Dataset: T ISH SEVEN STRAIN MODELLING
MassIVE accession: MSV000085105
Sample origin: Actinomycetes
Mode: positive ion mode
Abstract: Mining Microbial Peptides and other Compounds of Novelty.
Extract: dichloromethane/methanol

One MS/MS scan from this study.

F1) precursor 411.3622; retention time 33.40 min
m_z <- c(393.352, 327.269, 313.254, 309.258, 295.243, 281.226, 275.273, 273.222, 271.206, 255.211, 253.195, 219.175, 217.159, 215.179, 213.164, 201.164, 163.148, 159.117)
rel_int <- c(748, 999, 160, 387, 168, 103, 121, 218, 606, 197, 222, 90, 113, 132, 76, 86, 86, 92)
Ion formula C29H47O+; adduct and structure open. (p = 0.98).
Peak formulas, by exact mass: 393.352 = C29H45+ (H2O lost); 327.269 = C23H35O+ (C6H12 lost); 313.254 = C22H33O+ (C7H14 lost); 309.258 = C23H33+ (C6H14O lost); 295.243 = C22H31+ (C7H16O lost); 281.226 = C21H29+ (C8H18O lost); 275.273 = C20H35+ (C9H12O lost); 273.222 = C19H29O+ (C10H18 lost); 271.206 = C19H27O+ (C10H20 lost); 255.211 = C19H27+ (C10H20O lost); 253.195 = C19H25+ (C10H22O lost); 219.175 = C15H23O+ (C14H24 lost); 217.159 = C15H21O+ (C14H26 lost); 215.179 = C16H23+ (C13H24O lost); 213.164 = C16H21+ (C13H26O lost); 201.164 = C15H21+; 163.148 = C12H19+; 159.117 = C12H15+
